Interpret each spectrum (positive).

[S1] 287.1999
strong (>30%): 85.0285 [C4H5O2+] 191.1065 [C12H15O2+ (loss of C7H12)] 205.1226 [C13H17O2+ (loss of C6H10)] 217.1224 [C14H17O2+ (loss of C5H10)] 245.1536 [C16H21O2+ (loss of C3H6)] 287.1998 [precursor]
medium (5-30%): 86.0320 107.0855 [C8H11+] 136.1052 149.0595 [C9H9O2+] 149.1233 163.0753 [C10H11O2+] 165.0911 [C10H13O2+] 222.9005
-> The ion is C19H27O2+. Class: Prenol lipids. (p = 0.99). tR 310 s.

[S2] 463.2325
strong (>30%): 141.0182 [C6H5O4+] 191.1067 [C12H15O2+] 205.1224 [C13H17O2+] 287.2002 [C19H27O2+]
medium (5-30%): 85.0285 [C4H5O2+] 95.0128 [C5H3O2+] 113.0234 [C5H5O3+] 131.0340 [C5H7O4+] 149.0598 [C9H9O2+] 159.0289 [C6H7O5+] 163.0756 [C10H11O2+] 165.0911 [C10H13O2+] 217.1225 [C14H17O2+] 245.1533 [C16H21O2+]
-> The ion is C25H35O8+. (p = 0.98). tR 310 s.

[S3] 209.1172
strong (>30%): 153.0546 [C8H9O3+ (loss of C4H8)] 209.1171 [precursor]
medium (5-30%): 57.0704 [C4H9+] 84.9598 102.9702 135.0440 [C8H7O2+ (loss of C4H10O)] 139.0389 [C7H7O3+ (loss of C5H10)] 143.9966
weak (<5%): 121.0282 [C7H5O2+ (loss of C5H12O)] 164.0817 167.0569 181.0974 190.1073 191.1073 [C12H15O2+ (loss of H2O)]
-> The ion is C12H17O3+. (p = 1.00). tR 311 s.

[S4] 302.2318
strong (>30%): 86.0965 [C5H12N+] 132.1019 [C6H14NO2+]
medium (5-30%): 69.0703 [C5H9+] 81.0701 [C6H9+] 85.0284 [C4H5O2+] 95.0855 [C7H11+] 107.0855 [C8H11+] 135.1166 [C10H15+] 153.1279 [C10H17O+] 256.8831 283.2425 302.2316 [precursor]
weak (<5%): 84.9599 149.1324 [C11H17+]
-> Ion C16H32NO4+, likely [M+H]+ of C16H31NO4; structure open. Class: Carboxylic acids and derivatives. (p = 0.98). tR 314 s.

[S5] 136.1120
strong (>30%): 91.0542 [C7H7+ (loss of C2H7N)]
medium (5-30%): 109.0761 119.0854 [C9H11+ (loss of NH3)]
weak (<5%): 73.0286 81.0700 [C6H9+ (loss of C3H5N)] 92.0576 109.0648 118.0652
-> The ion is C9H14N+. Class: Benzene and substituted derivatives. (p = 1.00). tR 316 s.

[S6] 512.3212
strong (>30%): 162.1122 [C7H16NO3+] 283.2411 [C21H31+] 301.2524 [C21H33O+]
medium (5-30%): 90.9945 135.1171 [C10H15+] 160.1288 201.1630 [C15H21+] 245.0365 302.2534 407.8651
-> The ion is C27H46NO8+. (p = 0.93). tR 316 s.

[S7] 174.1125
strong (>30%): 86.0965 [C5H12N+ (loss of C3H4O3)] 113.9637 128.1068 [C7H14NO+ (loss of CH2O2)] 151.9380 156.1018 [C8H14NO2+ (loss of H2O)] 174.1133 [precursor]
medium (5-30%): 114.0553 [C5H8NO2+ (loss of C3H8O)] 122.0193 128.0707 [C6H10NO2+ (loss of C2H6O)] 132.1019 [C6H14NO2+ (loss of C2H2O)] 132.9696 146.0597 150.0142 150.9800
-> Ion C8H16NO3+, likely [M+H]+ of C8H15NO3; structure open. (p = 0.94). tR 317 s.
Structure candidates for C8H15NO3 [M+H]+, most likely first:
- 0.16 N-acetyl-l-leucine, CC(=O)NC(CC(C)C)C(=O)O
- 0.04 N-Acetyl-allo-isoleucine, CCC(C)C(NC(C)=O)C(=O)O
- 0.04 N-acetyl-d-norleucine, CCCCC(NC(C)=O)C(=O)O
- 0.76 not listed

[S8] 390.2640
strong (>30%): 85.0285 [C4H5O2+] 149.0234 [C8H5O3+]
medium (5-30%): 57.0703 [C4H9+] 71.0858 [C5H11+] 81.0699 [C6H9+] 91.0540 [C7H7+] 117.0695 [C9H9+] 131.0857 [C10H11+] 167.0340 [C8H7O4+] 331.1896 [C20H27O4+ (loss of C3H9N)] 390.2645 [precursor]
weak (<5%): 60.0812 [C3H10N+] 67.0546 [C5H7+] 93.0698 [C7H9+]
-> The ion is C23H36NO4+. Class: Fatty Acyls. (p = 0.99). tR 318 s.

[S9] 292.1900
strong (>30%): 120.0809 [C8H10N+] 166.0867 [C9H12NO2+]
medium (5-30%): 54.9165 60.0179 62.0589 69.0704 [C5H9+] 80.0213 81.0101 143.0942 173.0816
-> Ion C17H26NO3+, likely [M+H]+ of C17H25NO3; structure open. Class: Carboxylic acids and derivatives. (p = 0.78). tR 320 s.
Structure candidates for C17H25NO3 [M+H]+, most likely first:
- 0.13 Phe-C8:0, CCCCCCCC(=O)NC(Cc1ccccc1)C(=O)O
- 0.87 not listed

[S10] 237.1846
strong (>30%): 95.0854 [C7H11+] 109.1011 [C8H13+] 121.1012 [C9H13+] 135.1167 [C10H15+] 154.9706 172.9804 177.0293 191.1793 [C14H23+ (loss of CH2O2)] 219.1743 [C15H23O+ (loss of H2O)] 237.1847 [precursor]
medium (5-30%): 81.0699 [C6H9+] 107.0856 [C8H11+] 135.0073 159.0190
-> Ion C15H25O2+, likely [M+H]+ of C15H24O2; structure open. (p = 0.95). tR 324 s.
Structure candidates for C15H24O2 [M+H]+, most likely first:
- 0.26 farnesoic acid, CC(C)=CCCC(C)=CCCC(C)=CC(=O)O
- 0.06 Sanghuanglin, C=C1CCCC(C)(C)C1CCC(C)=CC(=O)O
- 0.04 3,5,6,10-tetramethylundeca-2,4,9-trienoic acid, CC(C)=CCCC(C)C(C)=CC(C)=CC(=O)O
- 0.64 not listed

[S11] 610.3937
strong (>30%): 399.3251 [C27H43O2+] 417.3364 [C27H45O3+]
medium (5-30%): 97.0646 [C6H9O+] 135.8903 141.0180 [C6H5O4+] 381.3149 [C27H41O+] 400.3268 418.3439 [C27H46O3+•] 439.6987
weak (<5%): 188.9980 352.0944
-> Ion C33H56NO9+, likely [M+NH4]+ of C33H52O9; structure open. Class: Steroids and steroid derivatives. (p = 0.98). tR 325 s.

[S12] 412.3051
strong (>30%): 412.3054 [precursor]
medium (5-30%): 60.0812 [C3H10N+] 67.0543 [C5H7+] 69.0702 [C5H9+] 81.0698 [C6H9+] 85.0284 [C4H5O2+] 93.0698 [C7H9+] 95.0856 [C7H11+] 109.1012 [C8H13+] 121.1008 [C9H13+] 123.1170 [C9H15+] 135.1164 [C10H15+] 191.1793 [C14H23+]
weak (<5%): 107.0853 [C8H11+]
-> Level 3: CAR 16:2;O | C23H41NO5 | [M+H]+. Only the carbons, unsaturation and extra oxygens of the chain are known. tR 326 s.

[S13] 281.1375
strong (>30%): 69.0338 [C4H5O+] 107.0854 [C8H11+] 135.0803 [C9H11O+]
medium (5-30%): 57.0339 [C3H5O+] 61.0287 [C2H5O2+] 81.0337 [C5H5O+] 83.0493 [C5H7O+] 85.0284 [C4H5O2+] 111.0438 [C6H7O2+] 119.0856 [C9H11+] 129.0545 [C6H9O3+] 136.0837 147.0646 [C6H11O4+]
weak (<5%): 91.0389
-> The ion is C15H21O5+. (p = 1.00). tR 330 s.
Structure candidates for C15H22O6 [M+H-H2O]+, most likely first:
- 0.27 Cc1ccc(C2OC(CO)C(O)C(C(O)CO)O2)cc1C
- 0.09 Cc1ccc(C2OCC(O)C(C(O)C(O)CO)O2)cc1C
- 0.07 Cc1ccc(C2OCC(O)C(C(O)C(O)CO)O2)c(C)c1
- 0.57 not listed

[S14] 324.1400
strong (>30%): 123.1166 [C9H15+] 155.0316 [C5H8NaO4+] 277.1409 324.1409 [precursor]
medium (5-30%): 75.9535 80.9479 81.0700 [C6H9+] 84.9596 112.8792 115.0392 [C5H7O3+] 170.9964 187.0121 222.8991 240.9098
-> Ion C14H23NNaO6+, likely [M+Na]+ of C14H23NO6; structure open. Class: Fatty Acyls. (p = 0.93). tR 331 s.

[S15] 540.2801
strong (>30%): 205.1222 [C13H17O2+] 219.1379 [C14H19O2+] 301.2154 [C20H29O2+]
medium (5-30%): 231.1382 [C15H19O2+] 302.2185
weak (<5%): 143.0939 259.1700 [C17H23O2+]
-> Ion C27H42NO10+, likely [M+NH4]+ of C27H38O10; structure open. Class: Prenol lipids. (p = 0.98). tR 333 s.

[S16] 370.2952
strong (>30%): 85.0285 [C4H5O2+] 370.2953 [precursor]
medium (5-30%): 60.0812 [C3H10N+] 268.2631 [C17H34NO+]
weak (<5%): 311.2209 [C18H31O4+ (loss of C3H9N)]
-> Level 3: CAR 14:1 | C21H39NO4 | [M+H]+. tR 334 s.

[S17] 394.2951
strong (>30%): 85.0284 [C4H5O2+] 394.2942 [precursor]
medium (5-30%): 60.0812 [C3H10N+] 81.0701 [C6H9+] 86.0319 93.0697 [C7H9+] 107.0854 [C8H11+]
weak (<5%): 95.0853 117.0704 121.1012 [C9H13+]
-> The ion is C23H40NO4+. Class: Fatty Acyls. (p = 1.00). tR 334 s.

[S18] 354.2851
strong (>30%): 103.0752 [C5H11O2+]
medium (5-30%): 59.0495 [C3H7O+] 87.0441 [C4H7O2+] 308.8998
-> Ion C17H40NO6+, likely [M+NH4]+ of C17H36O6; structure open. Class: Organooxygen compounds. (p = 0.93). tR 335 s.
Structure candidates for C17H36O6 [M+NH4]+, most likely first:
- 0.29 CCCCOCCOCCOCOCCOCCOCCCC
- 0.71 not listed

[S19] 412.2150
strong (>30%): 122.0269 [C3H8NO2S+] 164.0377 [C5H10NO3S+]
medium (5-30%): 91.0541 [C7H7+] 105.0702 [C8H9+] 118.0320 [C4H8NOS+] 119.0852 [C9H11+] 130.0499 [C5H8NO3+] 133.1007 [C10H13+] 146.0267 [C5H8NO2S+] 189.1635 [C14H21+]
weak (<5%): 81.0700 [C6H9+] 121.1004 [C9H13+] 147.0813 [C10H11O+] 280.9160
-> Ion C21H34NO5S+, likely [M+H]+ of C21H33NO5S; structure open. Class: Carboxylic acids and derivatives. (p = 0.92). tR 340 s.
Structure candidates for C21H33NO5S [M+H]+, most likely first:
- 0.14 CCCCCCCC=CC=CC=CC(CC(=O)O)SCC(NC(C)=O)C(=O)O (in silico)
- 0.03 CCCCCC=CC=CC=CC(CCCC(=O)O)SCC(NC(C)=O)C(=O)O (in silico)
- 0.83 not listed

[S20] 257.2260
strong (>30%): 81.0699 [C6H9+] 93.0697 [C7H9+] 95.0856 [C7H11+] 107.0853 [C8H11+] 135.1164 [C10H15+] 147.1164 [C11H15+] 161.1325 [C12H17+ (loss of C7H12)] 177.0291 257.2263 [precursor]
medium (5-30%): 109.1012 [C8H13+] 121.1011 [C9H13+] 133.1008 [C10H13+] 149.1323 [C11H17+] 175.1477 [C13H19+ (loss of C6H10)]
-> The ion is C19H29+. (p = 1.00). tR 348 s.
Structure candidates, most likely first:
- 0.08 Androstane-3,17-diol, CC12CCC3C(CCC4CC(O)CCC43C)C1CCC2O as [M+H-2H2O]+
- 0.08 CC12CCCC1C1CC=C3CC(O)CCC3(C)C1CC2 as [M+H-H2O]+
- 0.08 CC12CCCC=C1CCC1C2CCC2(C)C(O)CCC12 as [M+H-H2O]+
- 0.76 not listed

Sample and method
Species: Homo sapiens
Mass spectrometer: Q Exactive
Preparation in this study: Urine analyzed by C18 reversed-phase UHPLC on a Q Exactive mass spectrometer in positive ionization mode.
Study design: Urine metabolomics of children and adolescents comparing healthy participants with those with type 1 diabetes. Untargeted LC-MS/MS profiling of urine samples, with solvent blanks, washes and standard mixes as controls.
Method: C18 RP-UHPLC positive mode, Q Exactive
Material: urine
Clinical group: type 1 diabetes
Title: SEED Grants - - Urine
Keywords: GNPS, Urine, SEED Grants, Metabolomics
